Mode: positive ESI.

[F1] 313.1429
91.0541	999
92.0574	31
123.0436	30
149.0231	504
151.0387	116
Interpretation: Benzyl butyl phthalate, CCCCOC(=O)c1ccccc1C(=O)OCc1ccccc1 or a close isomer (C19H20O4, [M+H]+). Retention time: 2.7 min.
Ranked candidates for C19H20O4 [M+H]+: 0.48 Benzyl butyl phthalate, CCCCOC(=O)c1ccccc1C(=O)OCc1ccccc1 | 0.52 not listed
Peak formulas, by exact mass: 91.0541 = C7H7+ | 149.0231 = C8H5O3+ | 151.0387 = C8H7O3+

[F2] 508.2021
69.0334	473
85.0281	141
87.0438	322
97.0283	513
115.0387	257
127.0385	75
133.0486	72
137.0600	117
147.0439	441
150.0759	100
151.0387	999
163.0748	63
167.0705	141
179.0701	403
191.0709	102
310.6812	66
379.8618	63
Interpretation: C21H34NO13+; most likely C21H30O13 as [M+NH4]+. No structure assigned. Retention time: 2.7 min.
Peak formulas, by exact mass: 69.0334 = C4H5O+ | 85.0281 = C4H5O2+ | 87.0438 = C4H7O2+ | 97.0283 = C5H5O2+ | 115.0387 = C5H7O3+ | 127.0385 = C6H7O3+ | 133.0486 = C5H9O4+ | 137.0600 = C8H9O2+ | 147.0439 = C9H7O2+ | 150.0759 = C5H12NO4+ | 151.0387 = C8H7O3+ | 163.0748 = C10H11O2+ | 167.0705 = C9H11O3+ | 179.0701 = C10H11O3+ | 191.0709 = C11H11O3+

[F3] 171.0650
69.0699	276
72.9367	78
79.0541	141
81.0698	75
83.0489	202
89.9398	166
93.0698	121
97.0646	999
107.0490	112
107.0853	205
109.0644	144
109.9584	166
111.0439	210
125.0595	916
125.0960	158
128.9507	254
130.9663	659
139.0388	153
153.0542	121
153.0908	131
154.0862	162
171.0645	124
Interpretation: C8H11O4+; most likely C8H10O4 as [M+H]+. No structure assigned. Retention time: 2.7 min.
Peak formulas, by exact mass: 69.0699 = C5H9+ | 79.0541 = C6H7+ | 81.0698 = C6H9+ | 83.0489 = C5H7O+ | 93.0698 = C7H9+ | 97.0646 = C6H9O+ | 107.0490 = C7H7O+ | 109.0644 = C7H9O+ | 111.0439 = C6H7O2+ | 125.0595 = C7H9O2+ | 139.0388 = C7H7O3+ | 153.0542 = C8H9O3+ | 171.0645 = precursor

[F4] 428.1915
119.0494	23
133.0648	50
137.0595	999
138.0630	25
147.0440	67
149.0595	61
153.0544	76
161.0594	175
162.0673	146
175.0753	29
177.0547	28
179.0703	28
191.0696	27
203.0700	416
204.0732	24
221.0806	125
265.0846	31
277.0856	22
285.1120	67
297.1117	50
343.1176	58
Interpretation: C20H30NO9+; most likely C20H26O9 as [M+NH4]+. No structure assigned. Retention time: 2.7 min.
Ranked candidates for C20H26O9 [M+NH4]+: 0.49 COc1cc(C(O)C(CO)Oc2ccc(C(O)C(O)CO)cc2OC)ccc1O | 0.51 not listed
Peak formulas, by exact mass: 133.0648 = C9H9O+ | 137.0595 = C8H9O2+ | 147.0440 = C9H7O2+ | 149.0595 = C9H9O2+ | 153.0544 = C8H9O3+ | 161.0594 = C10H9O2+ | 162.0673 = C10H10O2+• | 203.0700 = C12H11O3+ | 221.0806 = C12H13O4+ | 285.1120 = C17H17O4+ | 297.1117 = C18H17O4+ | 343.1176 = C19H19O6+

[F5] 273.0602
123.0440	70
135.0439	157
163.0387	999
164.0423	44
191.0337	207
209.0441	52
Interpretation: Composition C11H13O8+; not identified further. Retention time: 2.8 min.
Peak formulas, by exact mass: 123.0440 = C7H7O2+ | 135.0439 = C8H7O2+ | 163.0387 = C9H7O3+ | 191.0337 = C10H7O4+ | 209.0441 = C10H9O5+

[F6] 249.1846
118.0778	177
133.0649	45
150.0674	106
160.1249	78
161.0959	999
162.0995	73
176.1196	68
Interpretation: Composition C16H25O2+; not identified further. Possibly formed in the source. Retention time: 2.8 min.
Peak formulas, by exact mass: 118.0778 = C9H10+• | 133.0649 = C9H9O+ | 150.0674 = C9H10O2+• | 161.0959 = C11H13O+

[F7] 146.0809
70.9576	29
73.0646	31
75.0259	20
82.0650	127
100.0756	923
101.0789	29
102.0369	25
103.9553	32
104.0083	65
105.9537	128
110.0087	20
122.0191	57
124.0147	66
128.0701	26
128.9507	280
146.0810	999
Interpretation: C6H12NO3+; most likely C6H11NO3 as [M+H]+. No structure assigned. Retention time: 2.8 min.
Ranked candidates for C6H11NO3 [M+H]+: 0.07 CN1CC(O)CC1C(=O)O | 0.06 O=C(O)C1CCC(O)CN1 | 0.87 not listed
Peak formulas, by exact mass: 82.0650 = C5H8N+ | 100.0756 = C5H10NO+ | 146.0810 = precursor

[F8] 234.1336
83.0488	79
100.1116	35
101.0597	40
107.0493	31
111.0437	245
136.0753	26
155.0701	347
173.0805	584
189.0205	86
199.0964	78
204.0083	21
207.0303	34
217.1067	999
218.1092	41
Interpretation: Composition C10H20NO5+; not identified further. Retention time: 2.8 min.
Peak formulas, by exact mass: 83.0488 = C5H7O+ | 111.0437 = C6H7O2+ | 155.0701 = C8H11O3+ | 173.0805 = C8H13O4+ | 199.0964 = C10H15O4+ | 217.1067 = C10H17O5+

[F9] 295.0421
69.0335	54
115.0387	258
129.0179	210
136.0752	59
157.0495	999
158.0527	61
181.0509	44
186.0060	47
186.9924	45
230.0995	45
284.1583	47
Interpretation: Composition C11H12NaO8+; not identified further. This ion alone may not settle the call. Retention time: 2.8 min.
Peak formulas, by exact mass: 69.0335 = C4H5O+ | 115.0387 = C5H7O3+ | 129.0179 = C5H5O4+ | 157.0495 = C7H9O4+

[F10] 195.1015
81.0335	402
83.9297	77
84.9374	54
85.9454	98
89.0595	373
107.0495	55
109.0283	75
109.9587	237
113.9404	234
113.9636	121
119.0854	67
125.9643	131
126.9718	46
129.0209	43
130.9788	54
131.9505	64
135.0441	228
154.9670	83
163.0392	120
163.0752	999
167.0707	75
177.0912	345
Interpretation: C11H15O3+; most likely C11H14O3 as [M+H]+. No structure assigned. Retention time: 2.9 min.
Peak formulas, by exact mass: 81.0335 = C5H5O+ | 107.0495 = C7H7O+ | 109.0283 = C6H5O2+ | 119.0854 = C9H11+ | 135.0441 = C8H7O2+ | 163.0752 = C10H11O2+ | 167.0707 = C9H11O3+ | 177.0912 = C11H13O2+

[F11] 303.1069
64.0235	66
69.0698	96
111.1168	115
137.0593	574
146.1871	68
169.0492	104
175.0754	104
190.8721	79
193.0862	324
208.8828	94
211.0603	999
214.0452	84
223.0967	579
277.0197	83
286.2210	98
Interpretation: Level 4: C13H18O8 | [M+H]+. Retention time: 2.9 min.
Peak formulas, by exact mass: 69.0698 = C5H9+ | 111.1168 = C8H15+ | 137.0593 = C8H9O2+ | 169.0492 = C8H9O4+ | 175.0754 = C11H11O2+ | 193.0862 = C11H13O3+ | 211.0603 = C10H11O5+ | 223.0967 = C12H15O4+

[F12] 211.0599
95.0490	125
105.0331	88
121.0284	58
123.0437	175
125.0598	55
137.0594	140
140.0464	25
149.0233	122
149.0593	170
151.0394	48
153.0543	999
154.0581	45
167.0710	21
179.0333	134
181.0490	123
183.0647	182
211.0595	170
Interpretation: Composition C10H11O5+; not identified further. Retention time: 2.9 min.
Peak formulas, by exact mass: 95.0490 = C6H7O+ | 105.0331 = C7H5O+ | 121.0284 = C7H5O2+ | 123.0437 = C7H7O2+ | 125.0598 = C7H9O2+ | 137.0594 = C8H9O2+ | 149.0233 = C8H5O3+ | 149.0593 = C9H9O2+ | 151.0394 = C8H7O3+ | 153.0543 = C8H9O3+ | 179.0333 = C9H7O4+ | 181.0490 = C9H9O4+ | 183.0647 = C9H11O4+ | 211.0595 = precursor

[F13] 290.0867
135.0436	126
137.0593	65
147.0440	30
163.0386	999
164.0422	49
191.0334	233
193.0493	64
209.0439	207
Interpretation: Composition C11H16NO8+; not identified further. Retention time: 2.9 min.
Peak formulas, by exact mass: 135.0436 = C8H7O2+ | 137.0593 = C8H9O2+ | 163.0386 = C9H7O3+ | 191.0334 = C10H7O4+ | 193.0493 = C10H9O4+ | 209.0439 = C10H9O5+

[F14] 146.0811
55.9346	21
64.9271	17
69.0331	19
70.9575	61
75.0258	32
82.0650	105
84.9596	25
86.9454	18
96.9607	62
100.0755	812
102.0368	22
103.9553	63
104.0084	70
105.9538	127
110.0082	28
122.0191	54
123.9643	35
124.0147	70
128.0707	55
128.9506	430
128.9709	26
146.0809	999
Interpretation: C6H12NO3+; most likely C6H11NO3 as [M+H]+. No structure assigned. Retention time: 3.0 min.
Peak formulas, by exact mass: 82.0650 = C5H8N+ | 100.0755 = C5H10NO+ | 128.0707 = C6H10NO2+ | 146.0809 = precursor

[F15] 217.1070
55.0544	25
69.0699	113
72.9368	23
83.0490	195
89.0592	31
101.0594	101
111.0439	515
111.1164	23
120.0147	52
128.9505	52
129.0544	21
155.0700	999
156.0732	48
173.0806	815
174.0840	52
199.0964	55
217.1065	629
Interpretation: Composition C10H17O5+; not identified further. Retention time: 3.0 min.
Peak formulas, by exact mass: 69.0699 = C5H9+ | 83.0490 = C5H7O+ | 101.0594 = C5H9O2+ | 111.0439 = C6H7O2+ | 155.0700 = C8H11O3+ | 173.0806 = C8H13O4+ | 199.0964 = C10H15O4+ | 217.1065 = precursor

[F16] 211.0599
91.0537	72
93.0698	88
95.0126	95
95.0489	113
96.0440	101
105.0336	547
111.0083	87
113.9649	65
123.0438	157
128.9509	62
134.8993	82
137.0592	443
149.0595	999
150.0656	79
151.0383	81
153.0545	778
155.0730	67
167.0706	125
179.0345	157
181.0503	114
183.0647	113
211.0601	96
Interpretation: Composition C10H11O5+; not identified further. Retention time: 3.1 min.
Peak formulas, by exact mass: 91.0537 = C7H7+ | 93.0698 = C7H9+ | 95.0126 = C5H3O2+ | 95.0489 = C6H7O+ | 105.0336 = C7H5O+ | 111.0083 = C5H3O3+ | 123.0438 = C7H7O2+ | 137.0592 = C8H9O2+ | 149.0595 = C9H9O2+ | 151.0383 = C8H7O3+ | 153.0545 = C8H9O3+ | 167.0706 = C9H11O3+ | 179.0345 = C9H7O4+ | 183.0647 = C9H11O4+ | 211.0601 = precursor

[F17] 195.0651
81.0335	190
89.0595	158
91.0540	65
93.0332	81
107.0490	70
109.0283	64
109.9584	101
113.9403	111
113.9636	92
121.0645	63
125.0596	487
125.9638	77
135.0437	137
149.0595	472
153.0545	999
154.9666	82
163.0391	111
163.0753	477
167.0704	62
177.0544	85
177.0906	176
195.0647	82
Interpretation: C10H11O4+; most likely C10H10O4 as [M+H]+. No structure assigned. Retention time: 3.1 min.
Peak formulas, by exact mass: 81.0335 = C5H5O+ | 91.0540 = C7H7+ | 93.0332 = C6H5O+ | 107.0490 = C7H7O+ | 109.0283 = C6H5O2+ | 121.0645 = C8H9O+ | 125.0596 = C7H9O2+ | 135.0437 = C8H7O2+ | 149.0595 = C9H9O2+ | 153.0545 = C8H9O3+ | 163.0391 = C9H7O3+ | 167.0704 = C9H11O3+ | 177.0544 = C10H9O3+ | 195.0647 = precursor

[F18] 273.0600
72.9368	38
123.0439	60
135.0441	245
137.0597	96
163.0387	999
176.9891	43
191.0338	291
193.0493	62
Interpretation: Composition C11H13O8+; not identified further. Class: Phenylpropanoic acids. Retention time: 3.1 min.
Peak formulas, by exact mass: 123.0439 = C7H7O2+ | 135.0441 = C8H7O2+ | 137.0597 = C8H9O2+ | 163.0387 = C9H7O3+ | 191.0338 = C10H7O4+ | 193.0493 = C10H9O4+

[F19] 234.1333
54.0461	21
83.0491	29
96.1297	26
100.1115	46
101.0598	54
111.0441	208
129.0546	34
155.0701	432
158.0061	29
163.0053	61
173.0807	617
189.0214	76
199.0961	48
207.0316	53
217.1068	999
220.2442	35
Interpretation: Composition C10H20NO5+; not identified further. Retention time: 3.1 min.
Peak formulas, by exact mass: 101.0598 = C5H9O2+ | 111.0441 = C6H7O2+ | 155.0701 = C8H11O3+ | 173.0807 = C8H13O4+ | 199.0961 = C10H15O4+ | 217.1068 = C10H17O5+

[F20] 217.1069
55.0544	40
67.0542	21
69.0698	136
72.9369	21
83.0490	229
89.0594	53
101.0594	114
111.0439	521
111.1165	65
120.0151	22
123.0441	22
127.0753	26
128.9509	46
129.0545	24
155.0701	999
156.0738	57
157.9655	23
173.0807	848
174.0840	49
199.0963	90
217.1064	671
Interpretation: Composition C10H17O5+; not identified further. Retention time: 3.2 min.
Peak formulas, by exact mass: 69.0698 = C5H9+ | 83.0490 = C5H7O+ | 89.0594 = C4H9O2+ | 101.0594 = C5H9O2+ | 111.0439 = C6H7O2+ | 111.1165 = C8H15+ | 155.0701 = C8H11O3+ | 173.0807 = C8H13O4+ | 199.0963 = C10H15O4+ | 217.1064 = precursor

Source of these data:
The study covers: Aspergillaceae sp., Meruliaceae sp.
MS platform: Q Exactive Plus
Run details: extract: 50/50 methanol/water; material: unwetted wood shavings
Data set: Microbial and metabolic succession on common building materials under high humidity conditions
Keywords: metabolomics, built environment, wood
